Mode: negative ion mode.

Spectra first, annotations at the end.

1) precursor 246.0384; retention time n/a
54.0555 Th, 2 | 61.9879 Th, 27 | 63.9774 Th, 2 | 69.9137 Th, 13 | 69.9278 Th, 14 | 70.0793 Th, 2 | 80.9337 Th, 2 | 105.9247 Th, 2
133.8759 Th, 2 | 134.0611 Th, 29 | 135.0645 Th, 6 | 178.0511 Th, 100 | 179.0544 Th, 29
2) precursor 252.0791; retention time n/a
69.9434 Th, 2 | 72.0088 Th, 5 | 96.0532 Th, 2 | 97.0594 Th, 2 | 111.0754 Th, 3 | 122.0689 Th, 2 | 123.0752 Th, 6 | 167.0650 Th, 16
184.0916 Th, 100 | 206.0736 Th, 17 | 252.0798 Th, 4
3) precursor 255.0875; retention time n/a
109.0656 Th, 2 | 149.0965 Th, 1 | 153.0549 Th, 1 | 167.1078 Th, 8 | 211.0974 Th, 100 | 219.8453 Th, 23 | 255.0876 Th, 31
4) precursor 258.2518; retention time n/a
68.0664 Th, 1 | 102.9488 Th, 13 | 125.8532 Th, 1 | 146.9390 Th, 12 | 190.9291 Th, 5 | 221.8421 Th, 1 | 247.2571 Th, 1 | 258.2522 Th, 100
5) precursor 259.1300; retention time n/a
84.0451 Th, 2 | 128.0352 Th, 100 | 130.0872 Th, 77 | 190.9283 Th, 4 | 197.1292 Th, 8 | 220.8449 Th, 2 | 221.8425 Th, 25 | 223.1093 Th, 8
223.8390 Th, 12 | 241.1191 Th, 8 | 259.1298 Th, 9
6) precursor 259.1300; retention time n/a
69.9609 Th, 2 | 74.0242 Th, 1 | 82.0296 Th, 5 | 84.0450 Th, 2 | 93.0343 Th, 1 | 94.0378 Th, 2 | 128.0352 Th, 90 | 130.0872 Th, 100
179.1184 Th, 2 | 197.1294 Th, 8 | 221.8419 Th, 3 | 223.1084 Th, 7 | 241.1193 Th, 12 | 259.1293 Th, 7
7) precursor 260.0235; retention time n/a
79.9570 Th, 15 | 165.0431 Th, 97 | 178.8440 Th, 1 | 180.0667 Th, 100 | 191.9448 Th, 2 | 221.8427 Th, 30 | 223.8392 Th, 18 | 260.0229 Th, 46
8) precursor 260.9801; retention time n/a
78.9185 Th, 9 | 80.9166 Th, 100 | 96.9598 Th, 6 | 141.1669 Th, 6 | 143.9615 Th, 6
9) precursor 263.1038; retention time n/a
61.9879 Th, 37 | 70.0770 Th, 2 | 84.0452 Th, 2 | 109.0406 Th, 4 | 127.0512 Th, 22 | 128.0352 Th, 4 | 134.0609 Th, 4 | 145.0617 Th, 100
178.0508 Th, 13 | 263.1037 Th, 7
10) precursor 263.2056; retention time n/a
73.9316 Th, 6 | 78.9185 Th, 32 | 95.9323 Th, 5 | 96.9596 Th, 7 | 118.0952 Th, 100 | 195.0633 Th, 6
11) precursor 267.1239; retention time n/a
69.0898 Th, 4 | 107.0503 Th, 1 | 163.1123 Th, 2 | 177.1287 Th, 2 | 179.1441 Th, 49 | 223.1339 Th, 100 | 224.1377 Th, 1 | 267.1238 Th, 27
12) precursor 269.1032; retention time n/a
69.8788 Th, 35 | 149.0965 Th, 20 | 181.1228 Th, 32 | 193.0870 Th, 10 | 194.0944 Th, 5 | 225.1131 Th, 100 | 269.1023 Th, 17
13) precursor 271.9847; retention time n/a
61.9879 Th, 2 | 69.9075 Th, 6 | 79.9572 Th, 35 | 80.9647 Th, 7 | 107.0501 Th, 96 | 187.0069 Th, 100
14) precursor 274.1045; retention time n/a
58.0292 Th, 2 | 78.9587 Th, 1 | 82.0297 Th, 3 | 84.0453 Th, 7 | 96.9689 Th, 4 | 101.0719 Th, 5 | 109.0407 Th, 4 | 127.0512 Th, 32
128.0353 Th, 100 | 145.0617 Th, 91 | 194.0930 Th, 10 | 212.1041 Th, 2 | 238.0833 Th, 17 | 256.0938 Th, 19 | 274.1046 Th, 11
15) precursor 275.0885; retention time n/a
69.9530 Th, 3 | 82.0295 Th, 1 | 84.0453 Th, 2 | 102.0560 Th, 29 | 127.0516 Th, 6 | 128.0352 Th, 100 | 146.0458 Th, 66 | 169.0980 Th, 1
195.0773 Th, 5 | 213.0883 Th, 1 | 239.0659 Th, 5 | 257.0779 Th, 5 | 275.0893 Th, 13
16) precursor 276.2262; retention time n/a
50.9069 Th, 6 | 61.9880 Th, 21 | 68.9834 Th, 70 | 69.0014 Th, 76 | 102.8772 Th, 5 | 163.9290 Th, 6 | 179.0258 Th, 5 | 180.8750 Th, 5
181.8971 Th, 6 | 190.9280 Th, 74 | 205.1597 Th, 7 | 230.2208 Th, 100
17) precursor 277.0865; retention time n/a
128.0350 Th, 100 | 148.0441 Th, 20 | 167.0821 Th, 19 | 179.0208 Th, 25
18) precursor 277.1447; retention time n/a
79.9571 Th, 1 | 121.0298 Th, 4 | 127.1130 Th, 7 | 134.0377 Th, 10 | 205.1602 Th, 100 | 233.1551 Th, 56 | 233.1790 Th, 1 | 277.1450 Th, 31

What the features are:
1 (246.0384): Unknown.
2 (252.0791): Unknown.
3 (255.0875): The ion is C12H15O6-.
Annotated peaks: 255.0876 = precursor; 211.0974 = C11H15O4- (loss of CO2); 167.1078 = C10H15O2- (loss of C2O4)
4 (258.2518): Unknown.
5 (259.1300): The ion is C11H19N2O5-.
Annotated peaks: 259.1298 = precursor; 241.1191 = C11H17N2O4- (loss of H2O); 223.1093 = C11H15N2O3- (loss of 2 H2O); 197.1292 = C10H17N2O2- (loss of CH2O3); 130.0872 = C6H12NO2-; 128.0352 = C5H6NO3-
6 (259.1300): The ion is C11H19N2O5-.
Annotated peaks: 259.1293 = precursor; 241.1193 = C11H17N2O4- (loss of H2O); 223.1084 = C11H15N2O3- (loss of 2 H2O); 197.1294 = C10H17N2O2- (loss of CH2O3); 130.0872 = C6H12NO2-; 128.0352 = C5H6NO3-; 82.0296 = C4H4NO-
7 (260.0235): Likely formula C9H11NO6S ([M-H]-, ion C9H10NO6S-).
Annotated peaks: 260.0229 = precursor; 180.0667 = C9H10NO3- (loss of SO3); 165.0431 = C8H7NO3-•
Candidates for C9H11NO6S [M-H]-, with the chance of each: 0.33 (4-acetamido-2-methoxyphenyl) hydrogen sulfate, COc1cc(NC(C)=O)ccc1OS(=O)(=O)O; 0.67 other
8 (260.9801): Not annotated.
9 (263.1038): C13H16N2O4, [M-H]-: Phenylacetylglutamine or an isomer (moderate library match). C(CC(N)=O)C(NC(=O)Cc1ccccc1)C(=O)O.
Annotated peaks: 263.1037 = precursor; 145.0617 = C5H9N2O3-; 128.0352 = C5H6NO3-; 127.0512 = C5H7N2O2-; 109.0406 = C5H5N2O-; 84.0452 = C4H6NO-
10 (263.2056): No confident match or formula.
11 (267.1239): Likely formula C14H20O5 ([M-H]-, ion C14H19O5-).
Annotated peaks: 267.1238 = precursor; 223.1339 = C13H19O3- (loss of CO2); 179.1441 = C12H19O- (loss of C2O4)
Candidates for C14H20O5 [M-H]-, with the chance of each: 0.43 CCCCCc1oc(CCC(=O)O)c(C(=O)O)c1C; 0.04 2-(2-carboxyethyl)-4,5-dipropylfuran-3-carboxylic acid, CCCc1oc(CCC(=O)O)c(C(=O)O)c1CCC; 0.53 other
12 (269.1032): Likely formula C13H18O6 ([M-H]-, ion C13H17O6-).
Annotated peaks: 269.1023 = precursor; 225.1131 = C12H17O4- (loss of CO2); 193.0870 = C11H13O3- (loss of C2H4O3); 181.1228 = C11H17O2- (loss of C2O4); 149.0965 = C10H13O-
13 (271.9847): Not annotated.
14 (274.1045): The ion is C10H16N3O6-.
Annotated peaks: 274.1046 = precursor; 256.0938 = C10H14N3O5- (loss of H2O); 238.0833 = C10H12N3O4- (loss of 2 H2O); 194.0930 = C9H12N3O2- (loss of CH4O4); 145.0617 = C5H9N2O3-; 128.0353 = C5H6NO3-; 127.0512 = C5H7N2O2-; 109.0407 = C5H5N2O-; 101.0719 = C4H9N2O-; 84.0453 = C4H6NO-
15 (275.0885): The ion is C10H15N2O7-.
Annotated peaks: 275.0893 = precursor; 257.0779 = C10H13N2O6- (loss of H2O); 195.0773 = C9H11N2O3- (loss of CH4O4); 146.0458 = C5H8NO4-; 128.0352 = C5H6NO3-; 127.0516 = C5H7N2O2-; 102.0560 = C4H8NO2-
16 (276.2262): Not annotated.
17 (277.0865): The ion is C10H17N2O5S-.
Annotated peaks: 167.0821 = C8H11N2O2-; 148.0441 = C5H10NO2S-; 128.0350 = C5H6NO3-
18 (277.1447): Likely formula C16H22O4 ([M-H]-, ion C16H21O4-).
Annotated peaks: 277.1450 = precursor; 233.1551 = C15H21O2- (loss of CO2); 205.1602 = C14H21O- (loss of C2O3); 134.0377 = C8H6O2-•; 127.1130 = C8H15O-; 121.0298 = C7H5O2-
